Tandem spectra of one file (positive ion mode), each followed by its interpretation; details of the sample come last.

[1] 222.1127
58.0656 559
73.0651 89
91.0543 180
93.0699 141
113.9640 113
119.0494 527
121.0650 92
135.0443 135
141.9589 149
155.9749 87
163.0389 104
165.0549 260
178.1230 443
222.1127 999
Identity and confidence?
The ion is C12H16NO3+. Eluted at 2.7 min.
Peak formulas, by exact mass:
  58.0656: C3H8N+
  73.0651: C4H9O+
  91.0543: C7H7+
  93.0699: C7H9+
  119.0494: C8H7O+
  121.0650: C8H9O+
  135.0443: C8H7O2+ loss of C4H9NO
  163.0389: C9H7O3+ loss of C3H9N
  165.0549: C9H9O3+ loss of C3H7N
  178.1230: C11H16NO+ loss of CO2
  222.1127: C12H16NO3+ (precursor)

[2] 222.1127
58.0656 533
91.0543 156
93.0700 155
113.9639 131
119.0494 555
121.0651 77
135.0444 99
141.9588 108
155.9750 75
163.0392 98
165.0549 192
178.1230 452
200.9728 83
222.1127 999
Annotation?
The ion is C12H16NO3+. Eluted at 2.9 min.
Peak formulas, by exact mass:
  58.0656: C3H8N+
  91.0543: C7H7+
  93.0700: C7H9+
  119.0494: C8H7O+
  121.0651: C8H9O+
  135.0444: C8H7O2+ loss of C4H9NO
  163.0392: C9H7O3+ loss of C3H9N
  165.0549: C9H9O3+ loss of C3H7N
  178.1230: C11H16NO+ loss of CO2
  222.1127: C12H16NO3+ (precursor)

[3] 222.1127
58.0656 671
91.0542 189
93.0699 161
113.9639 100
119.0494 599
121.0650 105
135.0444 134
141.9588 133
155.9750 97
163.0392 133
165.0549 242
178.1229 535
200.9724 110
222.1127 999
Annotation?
The ion is C12H16NO3+. Eluted at 3.1 min.
Peak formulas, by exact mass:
  58.0656: C3H8N+
  91.0542: C7H7+
  93.0699: C7H9+
  119.0494: C8H7O+
  121.0650: C8H9O+
  135.0444: C8H7O2+ loss of C4H9NO
  163.0392: C9H7O3+ loss of C3H9N
  165.0549: C9H9O3+ loss of C3H7N
  178.1229: C11H16NO+ loss of CO2
  222.1127: C12H16NO3+ (precursor)

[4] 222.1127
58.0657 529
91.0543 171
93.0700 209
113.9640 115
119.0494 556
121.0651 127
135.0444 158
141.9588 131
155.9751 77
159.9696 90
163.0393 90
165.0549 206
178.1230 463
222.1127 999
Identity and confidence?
The ion is C12H16NO3+. Eluted at 3.3 min.
Peak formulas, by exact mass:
  58.0657: C3H8N+
  91.0543: C7H7+
  93.0700: C7H9+
  119.0494: C8H7O+
  121.0651: C8H9O+
  135.0444: C8H7O2+ loss of C4H9NO
  163.0393: C9H7O3+ loss of C3H9N
  165.0549: C9H9O3+ loss of C3H7N
  178.1230: C11H16NO+ loss of CO2
  222.1127: C12H16NO3+ (precursor)

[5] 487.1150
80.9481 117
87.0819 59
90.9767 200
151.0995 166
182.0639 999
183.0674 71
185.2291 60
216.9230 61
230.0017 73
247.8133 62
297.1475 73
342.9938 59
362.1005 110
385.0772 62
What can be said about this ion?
Unassigned. Eluted at 3.3 min.

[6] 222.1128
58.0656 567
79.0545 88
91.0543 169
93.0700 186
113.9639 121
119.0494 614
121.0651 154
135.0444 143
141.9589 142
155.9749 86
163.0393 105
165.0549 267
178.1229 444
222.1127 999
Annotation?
The ion is C12H16NO3+. Eluted at 3.4 min.
Peak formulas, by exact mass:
  58.0656: C3H8N+
  79.0545: C6H7+
  91.0543: C7H7+
  93.0700: C7H9+
  119.0494: C8H7O+
  121.0651: C8H9O+
  135.0444: C8H7O2+ loss of C4H9NO
  163.0393: C9H7O3+ loss of C3H9N
  165.0549: C9H9O3+ loss of C3H7N
  178.1229: C11H16NO+ loss of CO2
  222.1127: C12H16NO3+ (precursor)

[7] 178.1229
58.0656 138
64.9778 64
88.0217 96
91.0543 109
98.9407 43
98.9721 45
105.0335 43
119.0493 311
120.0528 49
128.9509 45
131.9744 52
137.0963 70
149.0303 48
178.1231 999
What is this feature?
The ion is C11H16NO+. Eluted at 3.5 min.
Peak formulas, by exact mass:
  58.0656: C3H8N+
  91.0543: C7H7+ loss of C4H9NO
  105.0335: C7H5O+ loss of C4H11N
  119.0493: C8H7O+ loss of C3H9N
  137.0963: C9H13O+ loss of C2H3N
  178.1231: C11H16NO+ (precursor)
Possible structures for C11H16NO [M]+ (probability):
  trimethyl(phenacyl)azanium, C[N+](C)(C)CC(=O)c1ccccc1, p=0.30
  (2-formylphenyl)methyl-trimethylazanium, C[N+](C)(C)Cc1ccccc1C=O, p=0.23
  (3-formylphenyl)methyl-trimethylazanium, C[N+](C)(C)Cc1cccc(C=O)c1, p=0.08
  (4-formylphenyl)methyl-trimethylazanium, C[N+](C)(C)Cc1ccc(C=O)cc1, p=0.05
  not listed, p=0.34

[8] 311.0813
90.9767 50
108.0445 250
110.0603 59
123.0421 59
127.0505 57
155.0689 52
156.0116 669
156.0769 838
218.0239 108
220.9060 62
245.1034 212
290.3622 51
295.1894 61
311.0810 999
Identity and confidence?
[M+H]+ of Sulfadimethoxine (C12H14N4O4S); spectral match. c1cc(N)ccc1S(=O)(=O)Nc1cc(OC)nc(OC)n1. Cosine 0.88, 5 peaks. Eluted at 3.6 min.
Peak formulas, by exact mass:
  108.0445: C6H6NO+
  156.0116: C6H6NO2S+
  156.0769: C6H10N3O2+
  218.0239: C6H8N3O4S+ loss of C6H7N
  245.1034: C12H13N4O2+ loss of H2O2S
  311.0810: C12H15N4O4S+ (precursor)

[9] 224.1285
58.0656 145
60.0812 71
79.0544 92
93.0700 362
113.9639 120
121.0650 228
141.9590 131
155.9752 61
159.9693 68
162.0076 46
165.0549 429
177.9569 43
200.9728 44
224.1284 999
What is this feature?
The ion is C12H18NO3+. Eluted at 3.6 min.
Peak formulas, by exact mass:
  58.0656: C3H8N+
  60.0812: C3H10N+
  79.0544: C6H7+
  93.0700: C7H9+
  121.0650: C8H9O+
  165.0549: C9H9O3+ loss of C3H9N
  224.1284: C12H18NO3+ (precursor)

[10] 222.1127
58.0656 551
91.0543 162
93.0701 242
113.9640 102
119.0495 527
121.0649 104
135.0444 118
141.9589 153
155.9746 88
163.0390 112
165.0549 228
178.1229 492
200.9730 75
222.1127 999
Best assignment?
The ion is C12H16NO3+. Eluted at 3.6 min.
Peak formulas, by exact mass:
  58.0656: C3H8N+
  91.0543: C7H7+
  93.0701: C7H9+
  119.0495: C8H7O+
  121.0649: C8H9O+
  135.0444: C8H7O2+ loss of C4H9NO
  163.0390: C9H7O3+ loss of C3H9N
  165.0549: C9H9O3+ loss of C3H7N
  178.1229: C11H16NO+ loss of CO2
  222.1127: C12H16NO3+ (precursor)

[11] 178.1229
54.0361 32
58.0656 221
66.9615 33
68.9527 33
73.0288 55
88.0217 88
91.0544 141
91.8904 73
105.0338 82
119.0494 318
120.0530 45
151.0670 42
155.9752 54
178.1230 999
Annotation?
The ion is C11H16NO+. Eluted at 3.6 min.
Peak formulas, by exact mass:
  58.0656: C3H8N+
  91.0544: C7H7+ loss of C4H9NO
  105.0338: C7H5O+ loss of C4H11N
  119.0494: C8H7O+ loss of C3H9N
  178.1230: C11H16NO+ (precursor)
Possible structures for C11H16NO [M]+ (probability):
  trimethyl(phenacyl)azanium, C[N+](C)(C)CC(=O)c1ccccc1, p=0.22
  (2-formylphenyl)methyl-trimethylazanium, C[N+](C)(C)Cc1ccccc1C=O, p=0.14
  (3-formylphenyl)methyl-trimethylazanium, C[N+](C)(C)Cc1cccc(C=O)c1, p=0.10
  (4-formylphenyl)methyl-trimethylazanium, C[N+](C)(C)Cc1ccc(C=O)cc1, p=0.03
  not listed, p=0.51

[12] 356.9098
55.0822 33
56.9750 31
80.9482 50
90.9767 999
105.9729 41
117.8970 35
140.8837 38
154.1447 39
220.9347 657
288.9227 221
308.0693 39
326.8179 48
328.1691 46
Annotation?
Unknown. Eluted at 3.8 min.

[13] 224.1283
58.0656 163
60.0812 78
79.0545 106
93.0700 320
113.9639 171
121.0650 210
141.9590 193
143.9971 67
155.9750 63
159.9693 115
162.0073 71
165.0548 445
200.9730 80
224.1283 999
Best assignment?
The ion is C12H18NO3+. Eluted at 3.8 min.
Peak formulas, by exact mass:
  58.0656: C3H8N+
  60.0812: C3H10N+
  79.0545: C6H7+
  93.0700: C7H9+
  121.0650: C8H9O+
  165.0548: C9H9O3+ loss of C3H9N
  224.1283: C12H18NO3+ (precursor)

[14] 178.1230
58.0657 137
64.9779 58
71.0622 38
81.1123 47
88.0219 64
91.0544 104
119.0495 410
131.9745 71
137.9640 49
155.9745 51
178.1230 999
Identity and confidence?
The ion is C11H16NO+. Eluted at 3.9 min.
Peak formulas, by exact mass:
  58.0657: C3H8N+
  91.0544: C7H7+ loss of C4H9NO
  119.0495: C8H7O+ loss of C3H9N
  178.1230: C11H16NO+ (precursor)
Possible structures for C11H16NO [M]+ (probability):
  trimethyl(phenacyl)azanium, C[N+](C)(C)CC(=O)c1ccccc1, p=0.23
  (3-formylphenyl)methyl-trimethylazanium, C[N+](C)(C)Cc1cccc(C=O)c1, p=0.18
  (2-formylphenyl)methyl-trimethylazanium, C[N+](C)(C)Cc1ccccc1C=O, p=0.17
  (4-formylphenyl)methyl-trimethylazanium, C[N+](C)(C)Cc1ccc(C=O)cc1, p=0.04
  not listed, p=0.38

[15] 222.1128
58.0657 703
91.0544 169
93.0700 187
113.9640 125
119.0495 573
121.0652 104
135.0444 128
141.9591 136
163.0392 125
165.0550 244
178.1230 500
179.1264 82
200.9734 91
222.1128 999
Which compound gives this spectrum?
The ion is C12H16NO3+. Eluted at 4.0 min.
Peak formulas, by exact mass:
  58.0657: C3H8N+
  91.0544: C7H7+
  93.0700: C7H9+
  119.0495: C8H7O+
  121.0652: C8H9O+
  135.0444: C8H7O2+ loss of C4H9NO
  163.0392: C9H7O3+ loss of C3H9N
  165.0550: C9H9O3+ loss of C3H7N
  178.1230: C11H16NO+ loss of CO2
  222.1128: C12H16NO3+ (precursor)

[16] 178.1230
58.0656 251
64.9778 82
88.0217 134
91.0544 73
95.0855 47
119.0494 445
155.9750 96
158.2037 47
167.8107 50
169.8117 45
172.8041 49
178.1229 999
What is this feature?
The ion is C11H16NO+. Eluted at 4.1 min.
Peak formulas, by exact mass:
  58.0656: C3H8N+
  91.0544: C7H7+ loss of C4H9NO
  95.0855: C7H11+ loss of C4H5NO
  119.0494: C8H7O+ loss of C3H9N
  178.1229: C11H16NO+ (precursor)
Possible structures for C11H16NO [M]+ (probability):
  trimethyl(phenacyl)azanium, C[N+](C)(C)CC(=O)c1ccccc1, p=0.23
  (3-formylphenyl)methyl-trimethylazanium, C[N+](C)(C)Cc1cccc(C=O)c1, p=0.18
  (2-formylphenyl)methyl-trimethylazanium, C[N+](C)(C)Cc1ccccc1C=O, p=0.17
  (4-formylphenyl)methyl-trimethylazanium, C[N+](C)(C)Cc1ccc(C=O)cc1, p=0.04
  not listed, p=0.38

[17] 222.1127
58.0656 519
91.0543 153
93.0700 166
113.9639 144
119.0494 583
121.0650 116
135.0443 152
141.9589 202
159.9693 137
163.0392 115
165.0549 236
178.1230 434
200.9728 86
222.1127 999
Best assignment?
The ion is C12H16NO3+. Eluted at 4.1 min.
Peak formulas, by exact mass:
  58.0656: C3H8N+
  91.0543: C7H7+
  93.0700: C7H9+
  119.0494: C8H7O+
  121.0650: C8H9O+
  135.0443: C8H7O2+ loss of C4H9NO
  163.0392: C9H7O3+ loss of C3H9N
  165.0549: C9H9O3+ loss of C3H7N
  178.1230: C11H16NO+ loss of CO2
  222.1127: C12H16NO3+ (precursor)

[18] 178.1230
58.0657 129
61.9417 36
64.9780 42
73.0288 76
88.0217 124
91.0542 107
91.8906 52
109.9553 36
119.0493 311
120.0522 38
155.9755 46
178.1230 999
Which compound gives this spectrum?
The ion is C11H16NO+. Eluted at 4.2 min.
Peak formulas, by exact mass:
  58.0657: C3H8N+
  91.0542: C7H7+ loss of C4H9NO
  119.0493: C8H7O+ loss of C3H9N
  178.1230: C11H16NO+ (precursor)
Possible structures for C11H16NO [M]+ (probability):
  trimethyl(phenacyl)azanium, C[N+](C)(C)CC(=O)c1ccccc1, p=0.40
  (2-formylphenyl)methyl-trimethylazanium, C[N+](C)(C)Cc1ccccc1C=O, p=0.14
  (3-formylphenyl)methyl-trimethylazanium, C[N+](C)(C)Cc1cccc(C=O)c1, p=0.10
  (4-formylphenyl)methyl-trimethylazanium, C[N+](C)(C)Cc1ccc(C=O)cc1, p=0.03
  not listed, p=0.33

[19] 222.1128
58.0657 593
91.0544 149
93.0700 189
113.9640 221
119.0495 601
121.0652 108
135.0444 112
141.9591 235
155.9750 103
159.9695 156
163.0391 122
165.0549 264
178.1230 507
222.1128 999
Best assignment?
The ion is C12H16NO3+. Eluted at 4.3 min.
Peak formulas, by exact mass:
  58.0657: C3H8N+
  91.0544: C7H7+
  93.0700: C7H9+
  119.0495: C8H7O+
  121.0652: C8H9O+
  135.0444: C8H7O2+ loss of C4H9NO
  163.0391: C9H7O3+ loss of C3H9N
  165.0549: C9H9O3+ loss of C3H7N
  178.1230: C11H16NO+ loss of CO2
  222.1128: C12H16NO3+ (precursor)

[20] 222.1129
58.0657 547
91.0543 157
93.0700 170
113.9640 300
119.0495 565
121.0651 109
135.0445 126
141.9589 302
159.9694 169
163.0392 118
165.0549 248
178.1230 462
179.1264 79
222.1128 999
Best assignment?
The ion is C12H16NO3+. Eluted at 4.5 min.
Peak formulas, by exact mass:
  58.0657: C3H8N+
  91.0543: C7H7+
  93.0700: C7H9+
  119.0495: C8H7O+
  121.0651: C8H9O+
  135.0445: C8H7O2+ loss of C4H9NO
  163.0392: C9H7O3+ loss of C3H9N
  165.0549: C9H9O3+ loss of C3H7N
  178.1230: C11H16NO+ loss of CO2
  222.1128: C12H16NO3+ (precursor)

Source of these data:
Sample origin: Homo sapiens
Instrument: Q Exactive
Material: serum
Study: U19 T1000 Serum Untargeted Metabolomics
Keywords: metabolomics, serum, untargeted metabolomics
